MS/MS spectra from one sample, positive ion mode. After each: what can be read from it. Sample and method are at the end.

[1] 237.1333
dominant (over 50%): 155.0705 [C8H11O3+ (C2H10O3 lost)]
major (15 to 50%): 127.0755 [C7H11O2+ (C3H10O4 lost)],119.0704 [C5H11O3+ (C5H10O3 lost)],117.0548 [C5H9O3+ (C5H12O3 lost)],95.0492 [C6H7O+ (C4H14O5 lost)],113.0598 [C6H9O2+ (C4H12O4 lost)],141.0548 [C7H9O3+ (C3H12O3 lost)],219.1019
minor (4 to 15%): 177.0911,191.1068,89.0598 [C4H9O2+ (C6H12O4 lost)],145.0860 [C7H13O3+ (C3H8O3 lost)],59.0494 [C3H7O+ (C7H14O5 lost)],191.0707,187.0968 [C9H15O4+ (CH6O2 lost)],131.0704 [C6H11O3+ (C4H10O3 lost)],219.0772,177.0549,163.0756,219.1134,135.0807 [C9H11O+ (CH10O5 lost)],120.0810,205.0612,101.0599 [C5H9O2+ (C5H12O4 lost)],237.1335 [C10H21O6+ precursor],159.0807,177.1025,178.0864,149.0965,173.0965,121.0650 [C8H9O+ (C2H12O5 lost)],205.1060,205.0974,131.0859,149.0601 [C9H9O2+ (CH12O4 lost)],219.0293
Ion C10H21O6+, likely [M+H]+ of C10H20O6; structure open. Confidence 0.93. Eluted at 9.5 min.

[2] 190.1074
dominant (over 50%): 173.0811 [C8H13O4+ (NH3 lost)],127.0755 [C7H11O2+ (CH5NO2 lost)],123.0442 [C7H7O2+ (CH9NO2 lost)],155.0704 [C8H11O3+ (H2O + NH3 lost)]
major (15 to 50%): 159.0654 [C7H11O4+ (CH5N lost)],113.0598 [C6H9O2+ (C2H7NO2 lost)],141.0547 [C7H9O3+ (CH7NO lost)]
minor (4 to 15%): 85.0648 [C5H9O+ (C3H7NO3 lost)],95.0493 [C6H7O+ (C2H9NO3 lost)]
Ion C8H16NO4+, likely [M+NH4]+ of C8H12O4; structure open. Confidence 0.97. Eluted at 9.5 min.
Possible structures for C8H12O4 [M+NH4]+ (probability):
  13% methyl 5,5-dimethyl-2-oxooxolane-3-carboxylate, COC(=O)C1CC(C)(C)OC1=O
  3% methyl (2R,3R)-2,3-dimethyl-5-oxooxolane-2-carboxylate, COC(=O)C1(C)OC(=O)CC1C
  84% something else

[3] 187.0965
dominant (over 50%): 137.0599 [C8H9O2+ (CH6O2 lost)]
major (15 to 50%): 109.0649 [C7H9O+ (C2H6O3 lost)],127.0755 [C7H11O2+ (C2H4O2 lost)],141.0911 [C8H13O2+ (CH2O2 lost)],109.1013 [C8H13+ (CH2O4 lost)],155.0704 [C8H11O3+ (CH4O lost)],81.0700 [C6H9+ (C3H6O4 lost)],169.0861 [C9H13O3+ (H2O lost)],123.0805 [C8H11O+ (CH2O2 + H2O lost)],95.0492 [C6H7O+ (C3H8O3 lost)],187.0965 [C9H15O4+ precursor]
minor (4 to 15%): 127.0391 [C6H7O3+ (C3H8O lost)],173.1175,95.0856 [C7H11+ (C2H4O4 lost)],67.0544 [C5H7+ (C4H8O4 lost)],155.0340,99.0442 [C5H7O2+ (C4H8O2 lost)],123.1169,113.0598 [C6H9O2+ (C3H6O2 lost)],113.0233 [C5H5O3+ (C4H10O lost)],151.0755 [C9H11O2+ (2 H2O lost)],169.0069,85.0649 [C5H9O+ (C4H6O3 lost)],99.0806 [C6H11O+ (C3H4O3 lost)],111.0441 [C6H7O2+ (C3H8O2 lost)],169.0496,71.0492 [C4H7O+ (C5H8O3 lost)],159.0804,173.0811 [C8H13O4+ (CH2 lost)],105.0336 [C7H5O+ (C2H10O3 lost)],169.1227,131.0857,111.0806 [C7H11O+ (C2H4O3 lost)],151.1121,141.0550 [C7H9O3+ (C2H6O lost)],101.0600 [C5H9O2+ (C4H6O2 lost)]
The ion is C9H15O4+. Confidence 1.00. Eluted at 9.5 min.

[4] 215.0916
dominant (over 50%): 127.1119 [C8H15O+ (C2O4 lost)],155.0704 [C8H11O3+ (C2H4O2 lost)]
major (15 to 50%): 137.0599 [C8H9O2+ (C2H6O3 lost)],123.0806 [C8H11O+ (C2H4O4 lost)],109.1013 [C8H13+ (C2H2O5 lost)],183.0656 [C9H11O4+ (CH4O lost)],165.0548 [C9H9O3+ (CH6O2 lost)],169.0861 [C9H13O3+ (CH2O2 lost)],127.0754 [C7H11O2+ (C3H4O3 lost)],99.0442 [C5H7O2+ (C5H8O3 lost)],215.0913 [C10H15O5+ precursor],95.0493 [C6H7O+ (C4H8O4 lost)],85.0285 [C4H5O2+ (C6H10O3 lost)],109.0649 [C7H9O+ (C3H6O4 lost)],115.1231,197.0809 [C10H13O4+ (H2O lost)],151.0755 [C9H11O2+ (CH2O2 + H2O lost)]
minor (4 to 15%): 141.0548 [C7H9O3+ (C3H6O2 lost)],165.0912,97.0649 [C6H9O+ (C4H6O4 lost)],71.0493 [C4H7O+ (C6H8O4 lost)],95.0857 [C7H11+ (C3H4O5 lost)],179.1067,123.0443 [C7H7O2+ (C3H8O3 lost)],115.0391 [C5H7O3+ (C5H8O2 lost)],169.0499 [C8H9O4+ (C2H6O lost)],93.0700 [C7H9+ (C3H6O5 lost)],101.0599 [C5H9O2+ (C5H6O3 lost)],165.0741,81.0700 [C6H9+ (C4H6O5 lost)],179.0706 [C10H11O3+ (2 H2O lost)],183.1020,197.1172,137.0963 [C9H13O+ (CH2O4 lost)],111.0441 [C6H7O2+ (C4H8O3 lost)],155.1067
The ion is C10H15O5+. Confidence 1.00. Eluted at 9.5 min.

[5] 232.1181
dominant (over 50%): 168.0658 [C8H10NO3+ (C2H8O2 lost)],200.0917 [C9H14NO4+ (CH4O lost)],215.0919 [C10H15O5+ (NH3 lost)],155.0703 [C8H11O3+ (C2H7NO2 lost)],183.0652 [C9H11O4+ (CH7NO lost)],201.0760 [C9H13O5+ (CH5N lost)]
major (15 to 50%): 126.0552 [C6H8NO2+ (C4H10O3 lost)],127.0755 [C7H11O2+ (C3H7NO3 lost)],140.0708 [C7H10NO2+ (C3H8O3 lost)],115.0391 [C5H7O3+ (C5H11NO2 lost)],158.0811 [C7H12NO3+ (C3H6O2 lost)],60.0447 [C2H6NO+ (C8H12O4 lost)],204.1016,101.0598 [C5H9O2+ (C5H9NO3 lost)],197.1176,99.0441 [C5H7O2+ (C5H11NO3 lost)],165.0547 [C9H9O3+ (CH9NO2 lost)],85.0284 [C4H5O2+ (C6H13NO3 lost)],197.0809 [C10H13O4+ (H2O + NH3 lost)],232.1187 [C10H18NO5+ precursor],214.0502,139.0754 [C8H11O2+ (C2H7NO3 lost)]
minor (4 to 15%): 214.1073 [C10H16NO4+ (H2O lost)],137.0596 [C8H9O2+ (C2H9NO3 lost)],218.0686,109.0647 [C7H9O+ (C3H9NO4 lost)],129.0545 [C6H9O3+ (C4H9NO2 lost)],173.0810 [C8H13O4+ (C2H5NO lost)],182.0812 [C9H12NO3+ (CH6O2 lost)],187.0967 [C9H15O4+ (CH3NO lost)],172.0974 [C8H14NO3+ (C2H4O2 lost)],141.0547 [C7H9O3+ (C3H9NO2 lost)],215.1281,214.0860,123.0442 [C7H7O2+ (C3H11NO3 lost)],113.0600 [C6H9O2+ (C4H9NO3 lost)]
The ion is C10H18NO5+. Confidence 0.99. Eluted at 9.5 min.

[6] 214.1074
dominant (over 50%): 164.0706 [C9H10NO2+ (CH6O2 lost)],165.0547 [C9H9O3+ (CH7NO lost)],136.0758 [C8H10NO+ (C2H6O3 lost)]
major (15 to 50%): 182.0813 [C9H12NO3+ (CH4O lost)],197.0810 [C10H13O4+ (NH3 lost)],154.0863 [C8H12NO2+ (C2H4O2 lost)],137.0598 [C8H9O2+ (C2H7NO2 lost)],214.1071 [C10H16NO4+ precursor],196.0968 [C10H14NO3+ (H2O lost)]
minor (4 to 15%): 141.0006,186.0913,181.9907,95.0492 [C6H7O+ (C4H9NO3 lost)],140.0708 [C7H10NO2+ (C3H6O2 lost)],158.0269,123.0442 [C7H7O2+ (C3H9NO2 lost)],109.0650 [C7H9O+ (C3H7NO3 lost)],154.0501 [C7H8NO3+ (C3H8O lost)],156.1022 [C8H14NO2+ (C2H2O2 lost)],196.1337,182.1538,182.0450,155.0705 [C8H11O3+ (C2H5NO lost)],200.0274
trace (up to 4%): 182.0531,126.0915,142.0868,151.0756
The ion is C10H16NO4+. Confidence 1.00. Eluted at 9.6 min.

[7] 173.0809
dominant (over 50%): 123.0442 [C7H7O2+ (CH6O2 lost)],127.0755 [C7H11O2+ (CH2O2 lost)],85.0649 [C5H9O+ (C3H4O3 lost)]
major (15 to 50%): 113.0598 [C6H9O2+ (C2H4O2 lost)],95.0493 [C6H7O+ (C2H6O3 lost)],141.0548 [C7H9O3+ (CH4O lost)],155.0704 [C8H11O3+ (H2O lost)],159.0654
minor (4 to 15%): 67.0544,173.0810 [C8H13O4+ precursor],71.0493 [C4H7O+ (C4H6O3 lost)],79.0543
trace (up to 4%): 95.0857
Level 3: related to the [M+H]+ ion of 3-hydroxy-4-methoxy-2,3-dihydropyran-6-one, COC1=CC(=O)OCC1O, with +C2H4 (+28.0313 Da). Formula C8H12O4, [M+H]+. The scaffold is a hypothesis. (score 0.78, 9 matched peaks). Eluted at 9.6 min.

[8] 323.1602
dominant (over 50%): 323.1612 [C16H23N2O5+ precursor]
major (15 to 50%): 291.1345 [C15H19N2O4+ (CH4O lost)],291.0987
minor (4 to 15%): 292.0820,305.1144,278.1024 [C14H16NO5+ (C2H7N lost)],306.0973,246.1120 [C14H16NO3+ (C2H7NO2 lost)],277.1046,231.1021 [C14H15O3+ (C2H8N2O2 lost)],305.1537,259.0971 [C15H15O4+ (CH8N2O lost)],217.0866 [C13H13O3+ (C3H10N2O2 lost)],263.1037 [C13H15N2O4+ (C3H8O lost)],246.0766 [C13H12NO4+ (C3H11NO lost)],274.0717,260.0926 [C14H14NO4+ (C2H9NO lost)],228.0658 [C13H10NO3+ (C3H13NO2 lost)],274.1078 [C15H16NO4+ (CH7NO lost)],189.0914 [C12H13O2+ (C4H10N2O3 lost)],305.1003,306.1348 [C16H20NO5+ (NH3 lost)],153.0409,203.1072 [C13H15O2+ (C3H8N2O3 lost)],203.0709 [C12H11O3+ (C4H12N2O2 lost)],231.1136 [C13H15N2O2+ (C3H8O3 lost)],175.0758 [C11H11O2+ (C5H12N2O3 lost)],202.1232 [C13H16NO+ (C3H7NO4 lost)],277.1201,173.0963 [C12H13O+ (C4H10N2O4 lost)],263.1402 [C14H19N2O3+ (C2H4O2 lost)],216.1041,216.1175,245.0810 [C14H13O4+ (C2H10N2O lost)],234.1133 [C13H16NO3+ (C3H7NO2 lost)],287.0923
The ion is C16H23N2O5+. Confidence 0.99. Eluted at 9.7 min.

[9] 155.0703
dominant (over 50%): 95.0493 [C6H7O+ (C2H4O2 lost)],109.1013,123.0442 [C7H7O2+ (CH4O lost)],95.0856,85.0649 [C5H9O+ (C3H2O2 lost)],155.0704 [C8H11O3+ precursor],67.0544 [C5H7+ (C3H4O3 lost)],81.0700 [C6H9+ (C2H2O3 lost)]
major (15 to 50%): 137.0963,127.0755 [C7H11O2+ (CO lost)],109.0650 [C7H9O+ (CH2O2 lost)],79.0543 [C6H7+ (C2H4O3 lost)],137.1327,137.0599 [C8H9O2+ (H2O lost)],93.0700 [C7H9+ (CH2O3 lost)]
minor (4 to 15%): 119.0857,113.0598 [C6H9O2+ (C2H2O lost)],141.0548 [C7H9O3+ (CH2 lost)],71.0493 [C4H7O+ (C4H4O2 lost)],97.0649 [C6H9O+ (C2H2O2 lost)],111.0805 [C7H11O+ (CO2 lost)],57.0338 [C3H5O+ (C5H6O2 lost)],69.0700 [C5H9+ (C3H2O3 lost)],81.0337 [C5H5O+ (C3H6O2 lost)],55.0546 [C4H7+ (C4H4O3 lost)],99.0442 [C5H7O2+ (C3H4O lost)],123.0078,91.0545 [C7H7+ (CH2O2 + H2O lost)],99.0806 [C6H11O+ (C2O2 lost)],111.0443 [C6H7O2+ (C2H4O lost)],57.0702 [C4H9+ (C4H2O3 lost)]
trace (up to 4%): 85.0285,113.0961,83.0492,107.0855
The ion is C8H11O3+. Confidence 1.00. Eluted at 9.7 min.

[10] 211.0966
dominant (over 50%): 211.0954 [C11H15O4+ precursor],151.0756 [C9H11O2+ (C2H4O2 lost)]
major (15 to 50%): 105.0336 [C7H5O+ (C4H10O3 lost)],165.0912 [C10H13O2+ (CH2O2 lost)],153.0548 [C8H9O3+ (C3H6O lost)],109.0649 [C7H9O+ (C4H6O3 lost)],193.0864 [C11H13O3+ (H2O lost)],123.0805 [C8H11O+ (C3H4O3 lost)],193.1226,95.0856 [C7H11+ (C4H4O4 lost)]
minor (4 to 15%): 193.0976,133.0650 [C9H9O+ (C2H6O3 lost)],95.0492 [C6H7O+ (C5H8O3 lost)],105.0699 [C8H9+ (C3H6O4 lost)],151.0391 [C8H7O3+ (C3H8O lost)],161.0712,109.1013 [C8H13+ (C3H2O4 lost)],153.0913 [C9H13O2+ (C2H2O2 lost)],179.0707 [C10H11O3+ (CH4O lost)],99.0442 [C5H7O2+ (C6H8O2 lost)],169.0863 [C9H13O3+ (C2H2O lost)],111.0442 [C6H7O2+ (C5H8O2 lost)],137.0965 [C9H13O+ (C2H2O3 lost)],107.0856 [C8H11+ (C3H4O4 lost)],93.0701 [C7H9+ (C4H6O4 lost)],147.0808 [C10H11O+ (CH2O2 + H2O lost)],81.0700 [C6H9+ (C5H6O4 lost)],151.1119,165.0551 [C9H9O3+ (C2H6O lost)],137.0600 [C8H9O2+ (C3H6O2 lost)],119.0856 [C9H11+ (C2H4O4 lost)],193.1703,141.0908 [C8H13O2+ (C3H2O2 lost)],135.0805 [C9H11O+ (C2H4O3 lost)],91.0543 [C7H7+ (C4H8O4 lost)],175.1485
Ion C11H15O4+, likely [M+H]+ of C11H14O4; structure open. Confidence 0.92. Eluted at 9.8 min.

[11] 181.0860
dominant (over 50%): 181.0863 [C10H13O3+ precursor],135.0806 [C9H11O+ (CH2O2 lost)],163.0756 [C10H11O2+ (H2O lost)]
major (15 to 50%): 123.0806 [C8H11O+ (C2H2O2 lost)],121.0650 [C8H9O+ (C2H4O2 lost)],107.0857 [C8H11+ (C2H2O3 lost)],93.0701 [C7H9+ (C3H4O3 lost)],121.1013,163.1119,139.0755 [C8H11O2+ (C2H2O lost)],163.1483,153.0914 [C9H13O2+ (CO lost)],164.0707,135.1171
minor (4 to 15%): 153.0548 [C8H9O3+ (C2H4 lost)],163.0392,149.0599 [C9H9O2+ (CH4O lost)],139.0394 [C7H7O3+ (C3H6 lost)],95.0492 [C6H7O+ (C4H6O2 lost)],111.0806 [C7H11O+ (C3H2O2 lost)],99.0441 [C5H7O2+ (C5H6O lost)],109.0650 [C7H9O+ (C3H4O2 lost)],81.0700 [C6H9+ (C4H4O3 lost)],107.0492 [C7H7O+ (C3H6O2 lost)],95.0857 [C7H11+ (C3H2O3 lost)],79.0543 [C6H7+ (C4H6O3 lost)],97.0647 [C6H9O+ (C4H4O2 lost)],123.0442 [C7H7O2+ (C3H6O lost)],125.0601 [C7H9O2+ (C3H4O lost)],111.0441 [C6H7O2+ (C4H6O lost)],119.0853 [C9H11+ (CH2O3 lost)],91.0545 [C7H7+ (C3H6O3 lost)],83.0493 [C5H7O+ (C5H6O2 lost)],135.0444 [C8H7O2+ (C2H6O lost)],125.0963 [C8H13O+ (C2O2 lost)],105.0337 [C7H5O+ (C3H8O2 lost)]
The ion is C10H13O3+. Confidence 1.00. Eluted at 9.8 min.

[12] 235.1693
dominant (over 50%): 235.1695 [C15H23O2+ precursor]
minor (4 to 15%): 179.1068 [C11H15O2+ (C4H8 lost)],101.0598 [C5H9O2+ (C10H14 lost)],217.1956,175.0754,143.0340,189.0910,115.0391,175.0870
trace (up to 4%): 217.0862,57.0702 [C4H9+ (C11H14O2 lost)],161.0961 [C11H13O+ (C4H10O lost)],123.0441 [C7H7O2+ (C8H16 lost)],147.0806 [C10H11O+ (C5H12O lost)],175.1121 [C12H15O+ (C3H8O lost)],203.0818,121.1012 [C9H13+ (C6H10O2 lost)],79.0543 [C6H7+ (C9H16O2 lost)],119.0857 [C9H11+ (C6H12O2 lost)],107.0855 [C8H11+ (C7H12O2 lost)],153.0546,125.0597 [C7H9O2+ (C8H14 lost)],161.0598,217.0976,95.0856 [C7H11+ (C8H12O2 lost)],109.1012 [C8H13+ (C7H10O2 lost)],217.1226,203.0712,147.1171 [C11H15+ (C4H8O2 lost)],193.1227 [C12H17O2+ (C3H6 lost)],175.0605,135.0439 [C8H7O2+ (C7H16 lost)],177.1641 [C13H21+ (C2H2O2 lost)],111.0440 [C6H7O2+ (C9H16 lost)],207.1016,217.0494
The ion is C15H23O2+. Confidence 0.97. Eluted at 9.8 min.

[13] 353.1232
dominant (over 50%): 335.1127 [C17H19O7+ (H2O lost)],289.1068 [C16H17O5+ (CH2O2 + H2O lost)],321.1105,353.1213 [C17H21O8+ precursor],321.1446,335.1605,307.1149,317.1007,229.0867 [C14H13O3+ (C3H8O5 lost)],243.1021 [C15H15O3+ (C2H6O5 lost)],201.0910 [C13H13O2+ (C4H8O6 lost)],261.1118 [C15H17O4+ (C2H4O4 lost)],247.0963 [C14H15O4+ (C3H6O4 lost)]
major (15 to 50%): 215.1073 [C14H15O2+ (C3H6O6 lost)],203.1067 [C13H15O2+ (C4H6O6 lost)],275.0892,233.0811 [C13H13O4+ (C4H8O4 lost)],293.1161,289.1436,173.0966 [C12H13O+ (C5H8O7 lost)],271.0969 [C16H15O4+ (CH6O4 lost)],257.0813 [C15H13O4+ (C2H8O4 lost)],307.0811 [C15H15O7+ (C2H6O lost)],336.1088,157.1016 [C12H13+ (C5H8O8 lost)],219.1020 [C13H15O3+ (C4H6O5 lost)],205.0865 [C12H13O3+ (C5H8O5 lost)],217.1229 [C14H17O2+ (C3H4O6 lost)],271.1333,335.0764,245.1177 [C15H17O3+ (C2H4O5 lost)],227.1071 [C15H15O2+ (C2H6O6 lost)],203.0709 [C12H11O3+ (C5H10O5 lost)],317.1391,303.1343,217.0865 [C13H13O3+ (C4H8O5 lost)]
Ion C17H21O8+, likely [M+H]+ of C17H20O8; structure open. Confidence 0.91. Eluted at 9.8 min.

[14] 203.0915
dominant (over 50%): 125.0599 [C7H9O2+ (C2H6O3 lost)]
major (15 to 50%): 153.0548 [C8H9O3+ (CH6O2 lost)],111.0442 [C6H7O2+ (C3H8O3 lost)],135.0442 [C8H7O2+ (CH8O3 lost)],161.0963,171.0654 [C8H11O4+ (CH4O lost)],157.0862 [C8H13O3+ (CH2O2 lost)]
minor (4 to 15%): 97.0649 [C6H9O+ (C3H6O4 lost)],117.0548 [C5H9O3+ (C4H6O2 lost)],73.0649 [C4H9O+ (C5H6O4 lost)],143.0705 [C7H11O3+ (C2H4O2 lost)],139.0754 [C8H11O2+ (CH2O2 + H2O lost)],167.0706 [C9H11O3+ (2 H2O lost)],157.1013,185.0811 [C9H13O4+ (H2O lost)],107.0493 [C7H7O+ (C2H8O4 lost)],175.1118,79.0543 [C6H7+ (C3H8O5 lost)],115.0755 [C6H11O2+ (C3H4O3 lost)],81.0700 [C6H9+ (C3H6O5 lost)],125.0962 [C8H13O+ (CH2O4 lost)],167.1067,175.0757
trace (up to 4%): 133.1012,143.0856,107.0857,147.0807,139.0392,83.0492,149.0964,129.0547,105.0700,119.0857
The ion is C9H15O5+. Confidence 1.00. Eluted at 9.9 min.

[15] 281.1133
dominant (over 50%): 281.1137 [C13H17N2O5+ precursor],263.1034 [C13H15N2O4+ (H2O lost)]
major (15 to 50%): 249.0872 [C12H13N2O4+ (CH4O lost)],106.0288 [C6H4NO+ (C7H13NO4 lost)],221.0924 [C11H13N2O3+ (C2H4O2 lost)]
minor (4 to 15%): 235.0965,203.0817 [C11H11N2O2+ (C2H6O3 lost)],189.0659 [C10H9N2O2+ (C3H8O3 lost)],175.0758 [C11H11O2+ (C2H6N2O3 lost)],249.1242,235.1085 [C12H15N2O3+ (CH2O2 lost)],208.0608 [C10H10NO4+ (C3H7NO lost)],189.0909 [C12H13O2+ (CH4N2O3 lost)],180.1024 [C10H14NO2+ (C3H3NO3 lost)],231.0769 [C12H11N2O3+ (CH6O2 lost)],263.1407,217.0867,264.1231,221.0808 [C12H13O4+ (CH4N2O lost)],263.1279,203.0704 [C12H11O3+ (CH6N2O2 lost)],161.0964 [C11H13O+ (C2H4N2O4 lost)],145.1013 [C11H13+ (C2H4N2O5 lost)],217.1223,120.0807 [C8H10N+ (C5H7NO5 lost)],193.0859 [C11H13O3+ (C2H4N2O2 lost)],207.1017 [C12H15O3+ (CH2N2O2 lost)],124.0759 [C7H10NO+ (C6H7NO4 lost)],147.0808 [C10H11O+ (C3H6N2O4 lost)],208.1332,149.0962 [C10H13O+ (C3H4N2O4 lost)],221.1174,236.1285,175.1116 [C12H15O+ (CH2N2O4 lost)],203.1066,221.1286
The ion is C13H17N2O5+. Confidence 1.00. Eluted at 9.9 min.

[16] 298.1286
dominant (over 50%): 298.1284 [C14H20NO6+ precursor],280.1183 [C14H18NO5+ (H2O lost)]
major (15 to 50%): 220.0969 [C12H14NO3+ (C2H6O3 lost)],266.1017 [C13H16NO5+ (CH4O lost)],206.0813 [C11H12NO3+ (C3H8O3 lost)],280.0818,238.1068 [C12H16NO4+ (C2H4O2 lost)],248.0911 [C13H14NO4+ (CH6O2 lost)],266.0664,281.1496,262.1080 [C14H16NO4+ (2 H2O lost)]
minor (4 to 15%): 281.1022 [C14H17O6+ (NH3 lost)],252.1232 [C13H18NO4+ (CH2O2 lost)],234.1126 [C13H16NO3+ (CH2O2 + H2O lost)],224.0916 [C11H14NO4+ (C3H6O2 lost)],224.1643,280.1542,206.1181 [C12H16NO2+ (C2H4O4 lost)],280.1371,178.0869 [C10H12NO2+ (C4H8O4 lost)],176.0906,220.0605 [C11H10NO4+ (C3H10O2 lost)],150.0918 [C9H12NO+ (C5H8O5 lost)],192.1022 [C11H14NO2+ (C3H6O4 lost)],280.1902,189.0913 [C12H13O2+ (C2H7NO4 lost)],182.0812 [C9H12NO3+ (C5H8O3 lost)],136.0760 [C8H10NO+ (C6H10O5 lost)],235.0964 [C13H15O4+ (CH5NO2 lost)],162.0918 [C10H12NO+ (C4H8O5 lost)],163.0761 [C10H11O2+ (C4H9NO4 lost)],252.0856,174.0916 [C11H12NO+ (C3H8O5 lost)],121.1013 [C9H13+ (C5H7NO6 lost)],164.0703 [C9H10NO2+ (C5H10O4 lost)],176.1068 [C11H14NO+ (C3H6O5 lost)]
The ion is C14H20NO6+. Confidence 0.99. Eluted at 9.9 min.

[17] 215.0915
dominant (over 50%): 127.1119 [C8H15O+ (C2O4 lost)],155.0705 [C8H11O3+ (C2H4O2 lost)]
major (15 to 50%): 137.0600 [C8H9O2+ (C2H6O3 lost)],139.0756 [C8H11O2+ (C2H4O3 lost)],109.1014 [C8H13+ (C2H2O5 lost)],165.0548 [C9H9O3+ (CH6O2 lost)],183.0655 [C9H11O4+ (CH4O lost)],85.0285 [C4H5O2+ (C6H10O3 lost)],123.0806 [C8H11O+ (C2H4O4 lost)],169.0861 [C9H13O3+ (CH2O2 lost)],109.0650 [C7H9O+ (C3H6O4 lost)],123.0442 [C7H7O2+ (C3H8O3 lost)],127.0755 [C7H11O2+ (C3H4O3 lost)],99.0442 [C5H7O2+ (C5H8O3 lost)],95.0493 [C6H7O+ (C4H8O4 lost)],197.0815 [C10H13O4+ (H2O lost)],115.0391 [C5H7O3+ (C5H8O2 lost)]
minor (4 to 15%): 215.0923 [C10H15O5+ precursor],141.0548 [C7H9O3+ (C3H6O2 lost)],137.0962 [C9H13O+ (CH2O4 lost)],151.0754 [C9H11O2+ (CH2O2 + H2O lost)],197.1174,201.0760 [C9H13O5+ (CH2 lost)],179.1066,111.0441 [C6H7O2+ (C4H8O3 lost)],71.0493 [C4H7O+ (C6H8O4 lost)],97.0650 [C6H9O+ (C4H6O4 lost)],95.0857 [C7H11+ (C3H4O5 lost)],93.0700 [C7H9+ (C3H6O5 lost)],155.1068,113.0600 [C6H9O2+ (C4H6O3 lost)],179.0704 [C10H11O3+ (2 H2O lost)],121.0650 [C8H9O+ (C2H6O4 lost)],81.0701 [C6H9+ (C4H6O5 lost)],101.0600 [C5H9O2+ (C5H6O3 lost)],141.0915 [C8H13O2+ (C2H2O3 lost)]
The ion is C10H15O5+. Confidence 1.00. Eluted at 9.9 min.

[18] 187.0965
dominant (over 50%): 127.0755 [C7H11O2+ (C2H4O2 lost)]
major (15 to 50%): 155.0704 [C8H11O3+ (CH4O lost)],95.0492 [C6H7O+ (C3H8O3 lost)],109.1013 [C8H13+ (CH2O4 lost)],109.0650 [C7H9O+ (C2H6O3 lost)],169.0861 [C9H13O3+ (H2O lost)],141.0912 [C8H13O2+ (CH2O2 lost)],137.0599 [C8H9O2+ (CH6O2 lost)],81.0700 [C6H9+ (C3H6O4 lost)]
minor (4 to 15%): 123.0806 [C8H11O+ (CH2O2 + H2O lost)],155.0342,127.0392 [C6H7O3+ (C3H8O lost)],173.1175,187.0963 [C9H15O4+ precursor],67.0544 [C5H7+ (C4H8O4 lost)],95.0857 [C7H11+ (C2H4O4 lost)],85.0649 [C5H9O+ (C4H6O3 lost)],151.0755 [C9H11O2+ (2 H2O lost)],113.0235 [C5H5O3+ (C4H10O lost)],169.0069,99.0805 [C6H11O+ (C3H4O3 lost)],113.0599 [C6H9O2+ (C3H6O2 lost)],123.1170,99.0442 [C5H7O2+ (C4H8O2 lost)],151.1119,169.0498,141.0548 [C7H9O3+ (C2H6O lost)],105.0336 [C7H5O+ (C2H10O3 lost)],111.0442 [C6H7O2+ (C3H8O2 lost)],111.0806 [C7H11O+ (C2H4O3 lost)],169.1223
trace (up to 4%): 159.0804,133.1015,93.0701,83.0493,123.0078
The ion is C9H15O4+. Confidence 1.00. Eluted at 9.9 min.

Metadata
Source given for the study: environmental samples
Sample: material: algae extract 45% in marine DOM; method: laboratory 24; extract: PPL solid-phase extraction
Study: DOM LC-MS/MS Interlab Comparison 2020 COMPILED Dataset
